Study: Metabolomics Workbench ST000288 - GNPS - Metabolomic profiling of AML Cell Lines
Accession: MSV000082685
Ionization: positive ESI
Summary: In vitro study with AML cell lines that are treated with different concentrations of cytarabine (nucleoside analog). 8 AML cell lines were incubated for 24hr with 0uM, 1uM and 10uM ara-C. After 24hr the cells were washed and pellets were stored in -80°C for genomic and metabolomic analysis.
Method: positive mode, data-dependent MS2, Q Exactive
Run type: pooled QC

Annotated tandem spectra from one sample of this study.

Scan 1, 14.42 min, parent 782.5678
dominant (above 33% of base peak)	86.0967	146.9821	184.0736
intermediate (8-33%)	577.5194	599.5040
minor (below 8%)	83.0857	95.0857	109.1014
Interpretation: [M+Na]+ of PC 34:1, C42H82NO8P.
Peaks: 146.9821 C2H5NaO4P+; 109.1014 C8H13+; 95.0857 C7H11+; 86.0967 C5H12N+; 83.0857 C6H11+

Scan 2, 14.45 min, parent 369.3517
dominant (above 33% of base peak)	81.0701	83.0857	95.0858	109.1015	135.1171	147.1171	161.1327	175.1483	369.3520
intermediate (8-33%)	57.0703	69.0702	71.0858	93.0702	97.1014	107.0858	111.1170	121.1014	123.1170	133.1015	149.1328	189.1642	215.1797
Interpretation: Ion formula C27H45+; adduct and structure open. Likely class: Steroids and steroid derivatives.
Peaks: 369.3520 precursor; 215.1797 C16H23+ (C11H22 lost); 189.1642 C14H21+ (C13H24 lost); 175.1483 C13H19+ (C14H26 lost); 161.1327 C12H17+; 149.1328 C11H17+; 147.1171 C11H15+; 135.1171 C10H15+; 133.1015 C10H13+; 123.1170 C9H15+; 121.1014 C9H13+; 111.1170 C8H15+; 109.1015 C8H13+; 107.0858 C8H11+; 97.1014 C7H13+; 95.0858 C7H11+; 93.0702 C7H9+; 83.0857 C6H11+; 81.0701 C6H9+; 71.0858 C5H11+; 69.0702 C5H9+; 57.0703 C4H9+

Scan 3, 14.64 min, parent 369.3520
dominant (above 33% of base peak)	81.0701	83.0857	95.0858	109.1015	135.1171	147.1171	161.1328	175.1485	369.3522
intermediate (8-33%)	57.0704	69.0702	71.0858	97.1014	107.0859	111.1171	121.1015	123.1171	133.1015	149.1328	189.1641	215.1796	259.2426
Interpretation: Ion formula C27H45+; adduct and structure open.
Peaks: 369.3522 precursor; 259.2426 C19H31+ (C8H14 lost); 215.1796 C16H23+ (C11H22 lost); 189.1641 C14H21+ (C13H24 lost); 175.1485 C13H19+ (C14H26 lost); 161.1328 C12H17+; 149.1328 C11H17+; 147.1171 C11H15+; 135.1171 C10H15+; 133.1015 C10H13+; 123.1171 C9H15+; 121.1015 C9H13+; 111.1171 C8H15+; 109.1015 C8H13+; 107.0859 C8H11+; 97.1014 C7H13+; 95.0858 C7H11+; 83.0857 C6H11+; 81.0701 C6H9+; 71.0858 C5H11+; 69.0702 C5H9+; 57.0704 C4H9+

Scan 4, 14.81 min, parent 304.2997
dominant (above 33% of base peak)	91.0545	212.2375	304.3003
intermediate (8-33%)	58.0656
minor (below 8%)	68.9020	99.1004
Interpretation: Benzododecinium, CCCCCCCCCCCC[N+](C)(C)Cc1ccccc1 or a close isomer (C21H38N, [M]+).
Possible structures for C21H38N [M]+ (probability): Benzododecinium, CCCCCCCCCCCC[N+](C)(C)Cc1ccccc1 0.96; none of these 0.04
Peaks: 304.3003 precursor; 212.2375 C14H30N+ (C7H8 lost); 91.0545 C7H7+; 58.0656 C3H8N+

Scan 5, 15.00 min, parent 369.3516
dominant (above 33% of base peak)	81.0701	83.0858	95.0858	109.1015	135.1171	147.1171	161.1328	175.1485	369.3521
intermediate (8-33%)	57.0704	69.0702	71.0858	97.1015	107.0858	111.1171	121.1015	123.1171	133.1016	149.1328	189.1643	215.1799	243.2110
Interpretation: Ion formula C27H45+; adduct and structure open.
Peaks: 369.3521 precursor; 243.2110 C18H27+ (C9H18 lost); 215.1799 C16H23+ (C11H22 lost); 189.1643 C14H21+ (C13H24 lost); 175.1485 C13H19+ (C14H26 lost); 161.1328 C12H17+; 149.1328 C11H17+; 147.1171 C11H15+; 135.1171 C10H15+; 133.1016 C10H13+; 123.1171 C9H15+; 121.1015 C9H13+; 111.1171 C8H15+; 109.1015 C8H13+; 107.0858 C8H11+; 97.1015 C7H13+; 95.0858 C7H11+; 83.0858 C6H11+; 81.0701 C6H9+; 71.0858 C5H11+; 69.0702 C5H9+; 57.0704 C4H9+

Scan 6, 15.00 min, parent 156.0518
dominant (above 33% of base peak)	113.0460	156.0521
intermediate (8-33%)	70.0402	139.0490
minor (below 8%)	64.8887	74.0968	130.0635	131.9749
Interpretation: Likely formula C4H5N5O2 ([M+H]+, ion C4H6N5O2+).
Possible structures for C4H5N5O2 [M+H]+ (probability): 2,4-diamino-5-nitroso-1H-pyrimidin-6-one, Nc1nc(N)c(N=O)c(=O)[nH]1 0.30; O=C1NC(=O)N2NC=NC2N1 0.10; none of these 0.60

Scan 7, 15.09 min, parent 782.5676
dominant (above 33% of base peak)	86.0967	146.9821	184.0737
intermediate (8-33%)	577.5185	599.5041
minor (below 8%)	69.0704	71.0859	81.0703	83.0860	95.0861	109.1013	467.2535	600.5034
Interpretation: [M+Na]+ of PC 34:1, C42H82NO8P.
Peaks: 467.2535 C23H41NaO6P+; 146.9821 C2H5NaO4P+; 109.1013 C8H13+; 95.0861 C7H11+; 86.0967 C5H12N+; 83.0860 C6H11+; 81.0703 C6H9+; 71.0859 C5H11+; 69.0704 C5H9+

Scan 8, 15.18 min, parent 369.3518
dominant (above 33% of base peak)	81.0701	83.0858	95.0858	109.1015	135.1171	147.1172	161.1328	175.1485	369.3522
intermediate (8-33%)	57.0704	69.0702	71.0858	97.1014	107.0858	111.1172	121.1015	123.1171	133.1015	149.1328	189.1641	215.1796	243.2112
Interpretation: Ion formula C27H45+; adduct and structure open.
Peaks: 369.3522 precursor; 243.2112 C18H27+ (C9H18 lost); 215.1796 C16H23+ (C11H22 lost); 189.1641 C14H21+ (C13H24 lost); 175.1485 C13H19+ (C14H26 lost); 161.1328 C12H17+; 149.1328 C11H17+; 147.1172 C11H15+; 135.1171 C10H15+; 133.1015 C10H13+; 123.1171 C9H15+; 121.1015 C9H13+; 111.1172 C8H15+; 109.1015 C8H13+; 107.0858 C8H11+; 97.1014 C7H13+; 95.0858 C7H11+; 83.0858 C6H11+; 81.0701 C6H9+; 71.0858 C5H11+; 69.0702 C5H9+; 57.0704 C4H9+

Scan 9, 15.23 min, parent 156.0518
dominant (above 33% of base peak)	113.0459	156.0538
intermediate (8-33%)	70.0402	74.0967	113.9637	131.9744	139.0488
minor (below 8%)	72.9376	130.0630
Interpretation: Likely formula C4H5N5O2 ([M+H]+, ion C4H6N5O2+).
Possible structures for C4H5N5O2 [M+H]+ (probability): 2,4-diamino-5-nitroso-1H-pyrimidin-6-one, Nc1nc(N)c(N=O)c(=O)[nH]1 0.30; O=C1NC(=O)N2NC=NC2N1 0.10; none of these 0.60

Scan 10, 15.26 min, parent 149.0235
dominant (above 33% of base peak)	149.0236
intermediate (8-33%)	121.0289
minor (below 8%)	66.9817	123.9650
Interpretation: Ion formula C8H5O3+; adduct and structure open.
Peaks: 149.0236 precursor; 121.0289 C7H5O2+ (CO lost)

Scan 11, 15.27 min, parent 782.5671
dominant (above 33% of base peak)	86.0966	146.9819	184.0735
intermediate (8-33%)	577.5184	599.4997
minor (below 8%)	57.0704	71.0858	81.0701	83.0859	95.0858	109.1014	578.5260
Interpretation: [M+Na]+ of PC 34:1, C42H82NO8P.
Peaks: 146.9819 C2H5NaO4P+; 109.1014 C8H13+; 95.0858 C7H11+; 86.0966 C5H12N+; 83.0859 C6H11+; 81.0701 C6H9+; 71.0858 C5H11+; 57.0704 C4H9+

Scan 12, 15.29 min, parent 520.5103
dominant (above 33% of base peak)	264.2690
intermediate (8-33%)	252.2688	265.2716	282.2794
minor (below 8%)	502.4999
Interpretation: Fragments are those of a ceramide. Mass fits Cer 18:1;O2/16:0, C34H67NO3, as [M+H-H2O]+. Double-bond positions are not determined.
Peaks: 502.4999 C34H64NO+ (H2O lost); 282.2794 C18H36NO+; 264.2690 C18H34N+; 252.2688 C17H34N+

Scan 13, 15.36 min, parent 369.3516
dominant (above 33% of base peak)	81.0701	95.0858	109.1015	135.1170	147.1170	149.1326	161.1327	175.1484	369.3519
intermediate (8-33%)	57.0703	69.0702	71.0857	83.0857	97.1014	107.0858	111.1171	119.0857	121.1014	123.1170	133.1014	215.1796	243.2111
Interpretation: Ion formula C27H45+; adduct and structure open.
Peaks: 369.3519 precursor; 243.2111 C18H27+ (C9H18 lost); 215.1796 C16H23+ (C11H22 lost); 175.1484 C13H19+ (C14H26 lost); 161.1327 C12H17+; 149.1326 C11H17+; 147.1170 C11H15+; 135.1170 C10H15+; 133.1014 C10H13+; 123.1170 C9H15+; 121.1014 C9H13+; 119.0857 C9H11+; 111.1171 C8H15+; 109.1015 C8H13+; 107.0858 C8H11+; 97.1014 C7H13+; 95.0858 C7H11+; 83.0857 C6H11+; 81.0701 C6H9+; 71.0857 C5H11+; 69.0702 C5H9+; 57.0703 C4H9+

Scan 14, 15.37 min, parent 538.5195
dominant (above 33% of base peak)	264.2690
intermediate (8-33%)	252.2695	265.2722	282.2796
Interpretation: ceramide; Cer 18:1;O2/16:0; C34H67NO3; [M+H]+.
Peaks: 282.2796 C18H36NO+; 264.2690 C18H34N+; 252.2695 C17H34N+

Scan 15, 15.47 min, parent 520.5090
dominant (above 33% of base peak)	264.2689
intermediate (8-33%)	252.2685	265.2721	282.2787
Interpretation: ceramide; Cer 18:1;O2/16:0; C34H67NO3; [M+H-H2O]+.
Peaks: 282.2787 C18H36NO+; 264.2689 C18H34N+; 252.2685 C17H34N+

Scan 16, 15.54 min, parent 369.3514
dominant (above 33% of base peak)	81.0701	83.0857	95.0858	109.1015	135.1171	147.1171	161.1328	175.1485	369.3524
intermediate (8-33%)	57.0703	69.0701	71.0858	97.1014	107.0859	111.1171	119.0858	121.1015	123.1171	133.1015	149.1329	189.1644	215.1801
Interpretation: Ion formula C27H45+; adduct and structure open.
Peaks: 369.3524 precursor; 215.1801 C16H23+ (C11H22 lost); 189.1644 C14H21+ (C13H24 lost); 175.1485 C13H19+ (C14H26 lost); 161.1328 C12H17+; 149.1329 C11H17+; 147.1171 C11H15+; 135.1171 C10H15+; 133.1015 C10H13+; 123.1171 C9H15+; 121.1015 C9H13+; 119.0858 C9H11+; 111.1171 C8H15+; 109.1015 C8H13+; 107.0859 C8H11+; 97.1014 C7H13+; 95.0858 C7H11+; 83.0857 C6H11+; 81.0701 C6H9+; 71.0858 C5H11+; 69.0701 C5H9+; 57.0703 C4H9+

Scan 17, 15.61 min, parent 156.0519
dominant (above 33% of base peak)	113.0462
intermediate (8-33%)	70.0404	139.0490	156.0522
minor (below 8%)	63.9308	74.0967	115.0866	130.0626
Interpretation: Likely formula C4H5N5O2 ([M+H]+, ion C4H6N5O2+).
Possible structures for C4H5N5O2 [M+H]+ (probability): 2,4-diamino-5-nitroso-1H-pyrimidin-6-one, Nc1nc(N)c(N=O)c(=O)[nH]1 0.30; O=C1NC(=O)N2NC=NC2N1 0.10; none of these 0.60

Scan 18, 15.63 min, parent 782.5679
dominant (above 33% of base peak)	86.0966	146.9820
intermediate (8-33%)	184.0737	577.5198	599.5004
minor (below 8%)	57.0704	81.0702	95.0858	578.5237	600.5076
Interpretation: [M+Na]+ of PC 34:1, C42H82NO8P.
Peaks: 599.5004 C37H68NaO4+ (C5H14NO4P lost); 146.9820 C2H5NaO4P+; 95.0858 C7H11+; 86.0966 C5H12N+; 81.0702 C6H9+; 57.0704 C4H9+

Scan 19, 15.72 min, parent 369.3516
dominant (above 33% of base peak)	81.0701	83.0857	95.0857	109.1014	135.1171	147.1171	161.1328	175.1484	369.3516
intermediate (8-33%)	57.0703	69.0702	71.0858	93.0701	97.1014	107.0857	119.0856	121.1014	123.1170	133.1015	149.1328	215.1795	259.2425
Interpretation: Ion formula C27H45+; adduct and structure open.
Peaks: 369.3516 precursor; 259.2425 C19H31+ (C8H14 lost); 215.1795 C16H23+ (C11H22 lost); 175.1484 C13H19+ (C14H26 lost); 161.1328 C12H17+; 149.1328 C11H17+; 147.1171 C11H15+; 135.1171 C10H15+; 133.1015 C10H13+; 123.1170 C9H15+; 121.1014 C9H13+; 119.0856 C9H11+; 109.1014 C8H13+; 107.0857 C8H11+; 97.1014 C7H13+; 95.0857 C7H11+; 93.0701 C7H9+; 83.0857 C6H11+; 81.0701 C6H9+; 71.0858 C5H11+; 69.0702 C5H9+; 57.0703 C4H9+

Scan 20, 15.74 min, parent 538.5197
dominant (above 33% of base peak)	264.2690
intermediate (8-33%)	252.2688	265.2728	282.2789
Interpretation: Fragments are those of a ceramide. Mass fits Cer 18:1;O2/16:0, C34H67NO3, as [M+H]+.
Peaks: 282.2789 C18H36NO+; 264.2690 C18H34N+; 252.2688 C17H34N+
